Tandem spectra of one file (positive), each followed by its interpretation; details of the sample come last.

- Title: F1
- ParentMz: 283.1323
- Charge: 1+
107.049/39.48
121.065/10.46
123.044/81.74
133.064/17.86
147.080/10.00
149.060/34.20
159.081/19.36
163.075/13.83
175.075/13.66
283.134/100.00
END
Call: The ion is C18H19O3+. Retention time: 3.1 min.
Peak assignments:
- 107.049 = C7H7O+
- 121.065 = C8H9O+
- 123.044 = C7H7O2+
- 133.064 = C9H9O+
- 147.080 = C10H11O+
- 149.060 = C9H9O2+
- 159.081 = C11H11O+
- 163.075 = C10H11O2+
- 175.075 = C11H11O2+
- 283.134 = C18H19O3+ (precursor)

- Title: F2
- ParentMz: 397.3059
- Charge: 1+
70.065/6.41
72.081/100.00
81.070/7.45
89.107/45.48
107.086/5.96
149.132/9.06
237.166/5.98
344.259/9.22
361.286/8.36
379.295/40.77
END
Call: Ion C22H41N2O4+, likely [M+H]+ of C22H40N2O4; structure open. Retention time: 3.0 min.
Peak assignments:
- 70.065 = C4H8N+
- 72.081 = C4H10N+
- 81.070 = C6H9+
- 89.107 = C4H13N2+
- 107.086 = C8H11+
- 149.132 = C11H17+
- 344.259 = C22H34NO2+ (2 H2O + NH3 lost)
- 361.286 = C22H37N2O2+ (2 H2O lost)
- 379.295 = C22H39N2O3+ (H2O lost)

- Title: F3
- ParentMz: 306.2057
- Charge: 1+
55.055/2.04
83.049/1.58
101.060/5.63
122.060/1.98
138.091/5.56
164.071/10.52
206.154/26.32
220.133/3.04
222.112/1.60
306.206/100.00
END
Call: The ion is C18H28NO3+. Retention time: 3.0 min.
Peak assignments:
- 55.055 = C4H7+
- 83.049 = C5H7O+
- 101.060 = C5H9O2+
- 122.060 = C7H8NO+
- 138.091 = C8H12NO+
- 164.071 = C9H10NO2+
- 206.154 = C13H20NO+
- 220.133 = C13H18NO2+ (C5H10O lost)
- 222.112 = C12H16NO3+ (C6H12 lost)
- 306.206 = C18H28NO3+ (precursor)

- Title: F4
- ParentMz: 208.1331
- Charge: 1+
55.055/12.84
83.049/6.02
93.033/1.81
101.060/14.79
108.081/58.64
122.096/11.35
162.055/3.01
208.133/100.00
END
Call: The ion is C12H18NO2+. Retention time: 3.1 min.
Peak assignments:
- 55.055 = C4H7+
- 83.049 = C5H7O+
- 101.060 = C5H9O2+
- 108.081 = C7H10N+
- 122.096 = C8H12N+ (C4H6O2 lost)
- 208.133 = C12H18NO2+ (precursor)

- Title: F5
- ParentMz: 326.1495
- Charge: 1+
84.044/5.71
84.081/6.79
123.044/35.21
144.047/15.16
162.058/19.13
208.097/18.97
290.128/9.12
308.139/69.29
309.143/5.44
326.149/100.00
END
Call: Ion C18H20N3O3+, likely [M+H]+ of C18H19N3O3; structure open. Retention time: 3.0 min.
Structure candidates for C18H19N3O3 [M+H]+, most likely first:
- Cc1cc(C(=O)Nc2c(C)n(C)n(-c3ccccc3)c2=O)c(C)o1, p=0.20
- none of these, p=0.80
Peak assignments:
- 84.044 = C4H6NO+
- 84.081 = C5H10N+
- 123.044 = C7H7O2+
- 208.097 = C11H14NO3+
- 290.128 = C18H16N3O+ (2 H2O lost)
- 308.139 = C18H18N3O2+ (H2O lost)
- 326.149 = C18H20N3O3+ (precursor)

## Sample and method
Species: Mus musculus
Mass spectrometer: Q Exactive
Preparation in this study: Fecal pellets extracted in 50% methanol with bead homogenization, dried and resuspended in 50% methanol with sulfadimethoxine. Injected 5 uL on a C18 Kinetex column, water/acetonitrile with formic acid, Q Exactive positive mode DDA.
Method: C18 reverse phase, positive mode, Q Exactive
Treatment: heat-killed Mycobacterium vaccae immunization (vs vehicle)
Setting: chronic disruption of rhythms
Latitude and longitude as deposited: 40.10 N, 107.25 W
Social defeat: SD
Strain: C57BL/6N
Material: feces
Time: day 48
Project: ONR Primary - Stool
Repository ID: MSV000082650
